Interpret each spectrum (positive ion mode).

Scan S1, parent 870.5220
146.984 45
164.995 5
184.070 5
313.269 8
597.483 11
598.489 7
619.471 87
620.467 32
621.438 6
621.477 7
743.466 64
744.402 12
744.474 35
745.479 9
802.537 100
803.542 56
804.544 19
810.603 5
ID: No confident match or formula. Elutes at 585 s.

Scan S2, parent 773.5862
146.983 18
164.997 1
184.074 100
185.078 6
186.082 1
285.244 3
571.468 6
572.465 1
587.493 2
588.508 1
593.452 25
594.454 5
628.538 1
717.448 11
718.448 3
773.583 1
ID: Unassigned. Elutes at 529 s.

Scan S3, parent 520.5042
168.185 3
224.235 5 C15H30N+
236.239 5
252.268 11 C17H34N+
253.268 5
255.248 3
256.258 3
262.255 3
264.267 100 C18H34N+
265.236 5
265.274 20
282.224 4
282.277 26 C18H36NO+
ID: [M+H-H2O]+ of Cer 18:1;O2/16:0, C34H67NO3 (rule-based lipid annotation). Double-bond positions are not determined. Elutes at 565 s.

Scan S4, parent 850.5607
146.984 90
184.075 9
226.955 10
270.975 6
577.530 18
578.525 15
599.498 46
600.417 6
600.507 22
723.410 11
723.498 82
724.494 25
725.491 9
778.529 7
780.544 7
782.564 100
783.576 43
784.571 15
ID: No annotation. Elutes at 676 s.

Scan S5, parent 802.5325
146.983 39 C4H4O4P+
184.073 100
185.077 7
311.256 3
489.231 3
597.482 6
598.486 2
601.513 3
617.450 3
619.466 38
620.466 15
621.476 6
623.497 5
743.456 17
744.460 6
745.468 3
747.488 3
802.534 14 precursor
ID: The ion is C44H78NNaO8P+. Likely class: Glycerophospholipids. Elutes at 533 s.

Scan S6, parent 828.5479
119.092 4
146.983 96 C4H4O4P+
164.992 5 C2H7NaO5P+
184.074 8
339.289 13
487.213 8
623.500 15
624.505 6
645.484 100
646.483 47
647.427 5
647.489 14
649.513 18
769.476 38 C43H71NaO8P+ (C3H9N lost)
770.475 20 C42H70NNaO8P+ (C4H10 lost)
771.485 7
773.508 11
828.546 43 precursor
ID: The ion is C46H80NNaO8P+. Elutes at 600 s.

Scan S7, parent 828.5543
146.984 81 C4H4O4P+
164.993 6 C2H7NaO5P+
226.952 7
339.286 10 C19H40NaO3+
487.197 6
487.225 7
623.507 17
624.512 9
645.380 7
645.489 100 C43H65O4+ (C3H15NNaO4P lost)
646.489 44
647.499 13
649.509 12
769.480 49 C43H71NaO8P+ (C3H9N lost)
770.475 22 C42H70NNaO8P+ (C4H10 lost)
771.480 7
773.506 7
828.547 34 precursor
ID: The ion is C46H80NNaO8P+. Likely class: Glycerophospholipids. Elutes at 665 s.

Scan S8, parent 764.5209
146.981 20
164.013 6
184.074 100 C12H10NO+
185.079 11
563.509 4
581.464 3
585.484 6 C38H65O4+ (C5H10NO4P lost)
623.503 29 C41H67O4+ (C2H8NO4P lost)
624.510 13 C37H71NO4P+ (C6H4O4 lost)
625.512 3
627.533 7 C41H71O4+ (C2H4NO4P lost)
709.419 4
709.484 7
726.507 5 C40H73NO8P+ (C3H2 lost)
752.518 6
761.584 3
762.581 4
764.512 7
ID: The ion is C43H75NO8P+. Likely class: Glycerophospholipids. Elutes at 540 s.

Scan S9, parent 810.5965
146.983 98 C4H4O4P+
164.993 5 C2H7NaO5P+
184.074 100
185.076 7
467.249 4
605.547 27
606.552 12
607.561 3
625.512 4
627.530 38
628.532 17
629.542 6
631.468 5
751.520 32 C41H77NaO8P+ (C3H9N lost)
752.522 16
753.539 7 C41H79NaO8P+ (C3H7N lost)
808.583 4
810.595 40 precursor
ID: The ion is C44H86NNaO8P+. Elutes at 549 s.

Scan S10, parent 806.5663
146.983 27 C4H4O4P+
164.994 2
184.074 100 C5H15NO4P+
185.077 6
601.514 3
605.546 6 C39H73O4+
623.500 7
624.501 3
625.513 2
627.531 13 C41H71O4+ (C5H10NO4P lost)
628.529 2
747.492 6 C43H72O8P+ (C3H9N lost)
748.495 2
749.496 1
751.522 9 C43H76O8P+ (C3H5N lost)
752.517 2
804.544 2
806.564 6 precursor
ID: C46H81NO8P+; most likely C46H80NO8P as [M+H]+. No structure assigned. Likely class: Glycerophospholipids. Elutes at 525 s.

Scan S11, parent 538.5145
236.225 1
252.267 12 C17H34N+
253.268 2
256.256 2
264.266 100 C18H34N+
265.270 16
266.271 2
282.277 16 C18H36NO+
283.277 3
ID: Lipid: Cer 18:1;O2/16:0 (C34H67NO3, [M+H]+). Double-bond positions are not determined. Elutes at 564 s.

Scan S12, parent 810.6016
146.984 36 C4H4O4P+
164.996 3
184.075 100 C12H10NO+
185.076 8
186.078 1
603.530 2
605.549 7
606.547 2
625.516 2
626.585 1
627.532 14
628.538 6
629.547 2
751.528 8 C41H77NaO8P+ (C3H9N lost)
752.534 5
753.538 2
808.582 2
810.598 13 precursor
ID: The ion is C44H86NNaO8P+. Likely class: Glycerophospholipids. Elutes at 644 s.

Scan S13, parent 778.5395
125.000 2
146.983 19 C4H4O4P+
164.996 2
184.075 100 C12H10NO+
185.078 3
467.232 1
478.326 2
573.486 1
575.508 1
577.518 7 C37H69O4+
595.479 4
596.467 1
597.477 1
599.500 11 C39H67O4+ (C5H10NO4P lost)
719.475 2
720.470 1
723.497 5 C41H72O8P+ (C3H5N lost)
724.491 1
ID: [M+H]+ of PC 36:6, C44H76NO8P. Elutes at 670 s.

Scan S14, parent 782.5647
146.983 63
147.987 2
164.992 5 C2H7NaO5P+
184.074 100
185.079 7
467.257 3
577.518 18
578.521 6
599.400 2
599.499 20
600.502 9
601.502 2
644.597 2
723.493 16 C39H73NaO8P+ (C3H9N lost)
724.497 8
725.503 2
780.549 3
782.563 19 precursor
ID: The ion is C42H82NNaO8P+. Likely class: Glycerophospholipids. Elutes at 703 s.

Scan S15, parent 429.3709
137.099 10
149.094 12
158.953 6
161.081 7
163.107 8
164.113 7
165.091 100 C10H13O2+
166.094 19
177.092 22
186.099 7
187.106 8
190.116 7
191.109 16
205.122 10 C13H17O2+
219.143 18
226.954 13
261.186 6 C17H25O2+ (C12H24 lost)
331.269 7
ID: The ion is C29H49O2+. Elutes at 539 s.

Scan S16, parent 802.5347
129.071 3
146.983 79 C2H5NaO4P+
164.992 5 C2H7NaO5P+
184.074 100 C12H10NO+
226.950 5
239.232 3
313.275 14 C19H37O3+
487.221 10 C25H37NaO6P+
597.487 15
598.489 6
619.465 85
620.471 38
621.475 11
743.460 47 C41H69NaO8P+ (C3H9N lost)
744.464 23
745.419 3
745.476 6 C41H71NaO8P+ (C3H7N lost)
802.535 34 precursor
ID: The ion is C44H78NNaO8P+. Likely class: Glycerophospholipids. Elutes at 647 s.

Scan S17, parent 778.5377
123.118 2
146.983 27 C4H4O4P+
164.995 2
184.073 100 C5H15NO4P+
185.077 5
226.943 3
467.260 1
573.484 2
577.512 8
595.470 4
596.466 2
597.435 1
597.478 2
599.501 11 C39H67O4+ (C5H10NO4P lost)
644.587 3
719.466 3
723.502 7
778.534 2 precursor
ID: [M+H]+ of PC 36:6, C44H76NO8P. Elutes at 704 s.

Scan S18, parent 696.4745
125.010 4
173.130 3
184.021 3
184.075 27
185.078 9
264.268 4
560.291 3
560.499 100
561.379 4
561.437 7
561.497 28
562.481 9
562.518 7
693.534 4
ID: Not annotated. Elutes at 565 s.

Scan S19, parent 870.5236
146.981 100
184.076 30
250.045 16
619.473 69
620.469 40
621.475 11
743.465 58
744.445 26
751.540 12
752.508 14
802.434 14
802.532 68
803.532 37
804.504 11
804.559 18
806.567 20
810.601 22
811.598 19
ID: Unknown. Elutes at 540 s.

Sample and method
Source given for the study: animalia
Mass spectrometer: maXis
Preparation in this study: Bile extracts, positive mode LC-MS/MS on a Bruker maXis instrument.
Method: positive mode LC-MS/MS, maXis
Material: bile
Dataset: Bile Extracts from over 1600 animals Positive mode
Tags: Bile Acids, Animals, Bile Salts
